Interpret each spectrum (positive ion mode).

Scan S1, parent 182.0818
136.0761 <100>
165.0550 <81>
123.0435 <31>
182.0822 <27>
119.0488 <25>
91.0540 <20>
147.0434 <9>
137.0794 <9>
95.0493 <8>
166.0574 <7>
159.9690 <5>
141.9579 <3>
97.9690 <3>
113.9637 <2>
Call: The ion is C9H12NO3+. Confidence 1.00. It comes off at 0.5 min.
Annotated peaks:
  182.0822: precursor
  165.0550: C9H9O3+
  147.0434: C9H7O2+
  136.0761: C8H10NO+
  123.0435: C7H7O2+
  119.0488: C8H7O+
  95.0493: C6H7O+
  91.0540: C7H7+

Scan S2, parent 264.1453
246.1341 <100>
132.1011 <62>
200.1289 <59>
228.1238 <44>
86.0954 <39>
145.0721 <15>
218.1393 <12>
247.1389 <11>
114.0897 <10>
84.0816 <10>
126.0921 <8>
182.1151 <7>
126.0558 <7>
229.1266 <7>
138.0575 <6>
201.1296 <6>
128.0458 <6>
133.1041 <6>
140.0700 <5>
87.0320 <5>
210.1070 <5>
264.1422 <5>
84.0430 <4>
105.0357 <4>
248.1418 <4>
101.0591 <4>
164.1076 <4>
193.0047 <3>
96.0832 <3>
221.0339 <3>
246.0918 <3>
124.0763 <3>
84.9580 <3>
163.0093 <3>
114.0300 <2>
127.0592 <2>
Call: C11H22NO6+; most likely C11H21NO6 as [M+H]+. No structure assigned. Confidence 0.92. It comes off at 0.6 min.
Annotated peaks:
  264.1422: precursor
  246.1341: C11H20NO5+
  228.1238: C11H18NO4+
  218.1393: C10H20NO4+
  200.1289: C10H18NO3+
  140.0700: C7H10NO2+
  132.1011: C6H14NO2+
  126.0921: C7H12NO+
  126.0558: C6H8NO2+
  86.0954: C5H12N+
  84.0816: C5H10N+
Candidates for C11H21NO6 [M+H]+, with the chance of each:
  CC(C)CC(NCC(=O)C(O)C(O)CO)C(=O)O (0.08)
  CC(C)CC(NC1OC(CO)C(O)C1O)C(=O)O (in silico) (0.03)
  CC(C)CC(NC(=O)CC(O)C(O)CO)C(=O)O (in silico) (0.03)
  none of these (0.86)

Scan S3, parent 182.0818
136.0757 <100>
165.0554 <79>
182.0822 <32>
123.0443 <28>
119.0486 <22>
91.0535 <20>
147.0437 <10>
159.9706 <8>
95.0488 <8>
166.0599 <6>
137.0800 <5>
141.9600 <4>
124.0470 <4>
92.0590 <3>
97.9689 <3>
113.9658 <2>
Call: [M+H]+ of Tyrosine (C9H11NO3); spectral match. NC(Cc1ccc(O)cc1)C(=O)O. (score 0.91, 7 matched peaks). It comes off at 0.6 min.
Annotated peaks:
  182.0822: precursor
  165.0554: C9H9O3+
  147.0437: C9H7O2+
  136.0757: C8H10NO+
  123.0443: C7H7O2+
  119.0486: C8H7O+
  95.0488: C6H7O+
  91.0535: C7H7+

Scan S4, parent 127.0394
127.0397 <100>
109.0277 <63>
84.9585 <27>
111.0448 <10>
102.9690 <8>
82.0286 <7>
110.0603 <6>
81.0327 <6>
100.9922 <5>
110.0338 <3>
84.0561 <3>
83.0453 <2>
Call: The ion is C6H7O3+. Confidence 1.00. It comes off at 0.6 min.
Annotated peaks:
  127.0397: precursor
  109.0277: C6H5O2+
  81.0327: C5H5O+

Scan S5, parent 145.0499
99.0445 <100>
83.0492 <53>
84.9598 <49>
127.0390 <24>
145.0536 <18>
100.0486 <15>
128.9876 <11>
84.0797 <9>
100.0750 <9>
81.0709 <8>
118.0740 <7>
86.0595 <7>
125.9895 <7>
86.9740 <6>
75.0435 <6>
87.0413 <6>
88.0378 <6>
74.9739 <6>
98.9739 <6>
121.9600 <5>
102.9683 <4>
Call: The ion is C6H9O4+. Confidence 0.99. It comes off at 0.6 min.
Annotated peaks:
  127.0390: C6H7O3+
  99.0445: C5H7O2+
  83.0492: C5H7O+
  75.0435: C3H7O2+

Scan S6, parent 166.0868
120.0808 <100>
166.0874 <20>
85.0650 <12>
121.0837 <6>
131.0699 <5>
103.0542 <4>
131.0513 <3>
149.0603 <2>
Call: Level 2: Phenylalanine | C9H11NO2 | [M+H]+ | NC(Cc1ccccc1)C(=O)O. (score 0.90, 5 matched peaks). It comes off at 1.0 min.
Annotated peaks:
  166.0874: precursor
  149.0603: C9H9O2+
  120.0808: C8H10N+
  103.0542: C8H7+

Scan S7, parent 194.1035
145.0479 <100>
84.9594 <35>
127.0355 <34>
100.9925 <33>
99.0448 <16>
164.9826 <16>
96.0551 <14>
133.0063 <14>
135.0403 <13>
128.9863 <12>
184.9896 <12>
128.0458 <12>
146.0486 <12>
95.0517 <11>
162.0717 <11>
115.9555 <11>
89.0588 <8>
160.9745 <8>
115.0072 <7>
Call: Not annotated. It comes off at 1.0 min.

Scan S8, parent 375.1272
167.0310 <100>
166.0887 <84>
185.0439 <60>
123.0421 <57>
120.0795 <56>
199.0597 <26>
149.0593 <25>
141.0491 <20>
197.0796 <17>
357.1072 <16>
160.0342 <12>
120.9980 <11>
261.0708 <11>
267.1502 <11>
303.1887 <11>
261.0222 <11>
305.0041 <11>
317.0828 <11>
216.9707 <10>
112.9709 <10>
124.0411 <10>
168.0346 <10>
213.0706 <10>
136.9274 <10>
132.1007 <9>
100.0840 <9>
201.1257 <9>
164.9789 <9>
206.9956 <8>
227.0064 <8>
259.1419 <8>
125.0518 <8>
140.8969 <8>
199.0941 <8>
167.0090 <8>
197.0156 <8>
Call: No annotation. It comes off at 1.0 min.

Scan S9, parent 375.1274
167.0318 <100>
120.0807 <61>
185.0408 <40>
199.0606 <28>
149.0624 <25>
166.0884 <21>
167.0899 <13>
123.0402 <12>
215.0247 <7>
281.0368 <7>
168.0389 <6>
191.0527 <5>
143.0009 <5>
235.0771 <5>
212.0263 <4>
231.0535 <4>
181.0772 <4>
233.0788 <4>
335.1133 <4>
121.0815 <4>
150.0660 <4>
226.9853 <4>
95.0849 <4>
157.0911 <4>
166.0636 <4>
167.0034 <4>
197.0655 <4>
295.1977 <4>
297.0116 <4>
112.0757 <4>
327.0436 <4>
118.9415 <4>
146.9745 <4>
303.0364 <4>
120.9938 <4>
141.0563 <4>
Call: Unassigned. It comes off at 1.1 min.

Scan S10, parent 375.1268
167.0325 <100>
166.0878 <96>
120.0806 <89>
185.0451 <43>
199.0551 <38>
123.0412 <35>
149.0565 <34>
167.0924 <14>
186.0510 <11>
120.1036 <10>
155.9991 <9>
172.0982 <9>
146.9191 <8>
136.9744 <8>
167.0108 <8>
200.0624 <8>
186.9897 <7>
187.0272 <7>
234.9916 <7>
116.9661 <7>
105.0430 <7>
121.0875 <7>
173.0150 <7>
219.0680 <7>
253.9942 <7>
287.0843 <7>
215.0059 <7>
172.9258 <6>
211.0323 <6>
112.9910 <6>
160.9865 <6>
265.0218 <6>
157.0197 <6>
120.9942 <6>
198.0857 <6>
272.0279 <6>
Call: No annotation. It comes off at 1.1 min.

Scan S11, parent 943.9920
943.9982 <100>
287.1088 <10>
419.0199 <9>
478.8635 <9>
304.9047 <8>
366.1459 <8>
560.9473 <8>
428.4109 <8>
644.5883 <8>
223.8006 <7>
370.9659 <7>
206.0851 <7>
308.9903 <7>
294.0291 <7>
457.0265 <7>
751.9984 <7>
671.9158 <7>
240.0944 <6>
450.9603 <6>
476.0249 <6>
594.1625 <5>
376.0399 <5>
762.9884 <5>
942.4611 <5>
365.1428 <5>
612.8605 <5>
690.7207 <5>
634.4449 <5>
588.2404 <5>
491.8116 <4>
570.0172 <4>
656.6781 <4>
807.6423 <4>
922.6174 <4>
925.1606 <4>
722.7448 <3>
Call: Unknown. It comes off at 1.3 min.

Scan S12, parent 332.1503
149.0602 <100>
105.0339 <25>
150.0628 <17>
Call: Diethylene glycol dibenzoate, O=C(OCCOCCOC(=O)c1ccccc1)c1ccccc1; C18H18O5, [M+NH4]+. No standard was run. Class: Benzene and substituted derivatives. Confidence 0.96. It comes off at 1.7 min.
Annotated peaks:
  149.0602: C9H9O2+ (*CCOC(=O)c1ccccc1)
  105.0339: C7H5O+ benzoyl
Candidates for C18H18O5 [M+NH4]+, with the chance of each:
  Diethylene glycol dibenzoate, O=C(OCCOCCOC(=O)c1ccccc1)c1ccccc1 (0.96)
  none of these (0.04)

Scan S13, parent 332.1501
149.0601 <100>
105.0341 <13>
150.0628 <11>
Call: Diethylene glycol dibenzoate, O=C(OCCOCCOC(=O)c1ccccc1)c1ccccc1; C18H18O5, [M+NH4]+. No standard was run. Class: Benzene and substituted derivatives. Confidence 0.97. It comes off at 2.3 min.
Annotated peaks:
  149.0601: C9H9O2+ (*CCOC(=O)c1ccccc1)
  105.0341: C7H5O+ benzoyl
Candidates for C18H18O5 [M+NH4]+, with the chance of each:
  Diethylene glycol dibenzoate, O=C(OCCOCCOC(=O)c1ccccc1)c1ccccc1 (0.97)
  none of these (0.03)

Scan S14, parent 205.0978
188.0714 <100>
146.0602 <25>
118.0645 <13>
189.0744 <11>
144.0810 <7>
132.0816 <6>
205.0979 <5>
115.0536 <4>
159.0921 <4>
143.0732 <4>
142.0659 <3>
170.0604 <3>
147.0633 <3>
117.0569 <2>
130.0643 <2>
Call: Tryptophan, C11H12N2O2, [M+H]+, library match (level 2). SMILES NC(Cc1c[nH]c2ccccc12)C(=O)O Alternative with the same formula: O=C(O)CNCc1c[nH]c2ccccc12. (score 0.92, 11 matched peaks). It comes off at 2.5 min.
Annotated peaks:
  205.0979: precursor
  188.0714: C11H10NO2+
  170.0604: C11H8NO+
  159.0921: C10H11N2+
  146.0602: C9H8NO+
  144.0810: C10H10N+
  142.0659: C10H8N+
  132.0816: C9H10N+
  130.0643: C9H8N+
  118.0645: C8H8N+
  115.0536: C9H7+

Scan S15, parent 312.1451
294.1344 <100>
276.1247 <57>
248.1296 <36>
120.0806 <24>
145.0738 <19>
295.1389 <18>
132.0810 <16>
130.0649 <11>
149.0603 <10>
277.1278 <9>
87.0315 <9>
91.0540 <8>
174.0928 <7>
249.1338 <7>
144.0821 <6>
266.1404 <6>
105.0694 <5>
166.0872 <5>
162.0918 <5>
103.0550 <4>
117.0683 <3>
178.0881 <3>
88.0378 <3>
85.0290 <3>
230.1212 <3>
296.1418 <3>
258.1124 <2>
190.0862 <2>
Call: C15H22NO6+; most likely C15H21NO6 as [M+H]+. No structure assigned. Confidence 0.99. It comes off at 2.6 min.
Annotated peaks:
  294.1344: C15H20NO5+
  166.0872: C9H12NO2+
  162.0918: C10H12NO+
  149.0603: C9H9O2+
  132.0810: C9H10N+
  130.0649: C9H8N+
  120.0806: C8H10N+
  105.0694: C8H9+
  91.0540: C7H7+
Candidates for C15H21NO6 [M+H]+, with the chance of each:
  CC1OC(O)(CNC(Cc2ccccc2)C(=O)O)C(O)C1O (in silico) (0.13)
  none of these (0.87)

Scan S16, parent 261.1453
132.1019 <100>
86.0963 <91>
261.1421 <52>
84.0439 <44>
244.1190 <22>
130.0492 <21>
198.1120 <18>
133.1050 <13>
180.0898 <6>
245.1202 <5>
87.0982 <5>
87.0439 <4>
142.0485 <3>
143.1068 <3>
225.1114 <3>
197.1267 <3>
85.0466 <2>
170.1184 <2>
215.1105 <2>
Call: Neutral formula C11H20N2O5 ([M+H]+); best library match gamma-Glutamylleucine, SMILES CC(C)CC(NC(=O)CCC(N)C(=O)O)C(=O)O. A positional isomer or stereoisomer could give the same spectrum. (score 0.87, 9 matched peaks). It comes off at 2.6 min.
Annotated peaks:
  261.1421: precursor
  198.1120: C10H16NO3+
  170.1184: C9H16NO2+
  132.1019: C6H14NO2+
  130.0492: C5H8NO3+
  86.0963: C5H12N+
  84.0439: C4H6NO+

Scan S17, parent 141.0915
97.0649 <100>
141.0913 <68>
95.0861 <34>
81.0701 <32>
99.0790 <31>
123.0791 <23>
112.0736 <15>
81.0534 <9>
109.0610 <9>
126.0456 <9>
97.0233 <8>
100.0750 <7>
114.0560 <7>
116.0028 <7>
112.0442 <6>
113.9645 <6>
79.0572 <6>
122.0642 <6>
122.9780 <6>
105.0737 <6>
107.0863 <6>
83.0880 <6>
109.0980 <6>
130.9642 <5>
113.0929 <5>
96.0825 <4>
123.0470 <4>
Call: The ion is C8H13O2+. Confidence 0.99. It comes off at 2.7 min.
Annotated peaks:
  141.0913: precursor
  97.0649: C6H9O+
  95.0861: C7H11+
  81.0701: C6H9+

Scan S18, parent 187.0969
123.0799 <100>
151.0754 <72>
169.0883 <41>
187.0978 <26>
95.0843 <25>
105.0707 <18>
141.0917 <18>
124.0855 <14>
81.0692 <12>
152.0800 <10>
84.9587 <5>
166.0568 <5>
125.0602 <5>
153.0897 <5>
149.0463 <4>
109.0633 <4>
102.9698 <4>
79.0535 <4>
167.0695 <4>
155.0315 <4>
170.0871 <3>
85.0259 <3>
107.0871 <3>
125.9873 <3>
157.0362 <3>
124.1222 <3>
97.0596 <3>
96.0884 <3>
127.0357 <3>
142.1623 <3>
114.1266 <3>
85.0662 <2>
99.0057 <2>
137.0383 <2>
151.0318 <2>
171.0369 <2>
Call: C9H15O4+; most likely C9H14O4 as [M+H]+. No structure assigned. Confidence 0.91. It comes off at 2.8 min.
Annotated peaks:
  187.0978: precursor
  151.0754: C9H11O2+
  141.0917: C8H13O2+
  125.0602: C7H9O2+
  123.0799: C8H11O+
  105.0707: C8H9+
  81.0692: C6H9+

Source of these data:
Organism: Homo sapiens
Instrument: maXis
Material: stool
Extract: ethanol extraction
Clinical group: rotavirus vaccine responder
Recent antibiotic use: <1 month
Dataset: CMI - UVA Fecal Metabolomics 10.11.2018
Tags: CMI, GNPS, Fecal, Metabolomics
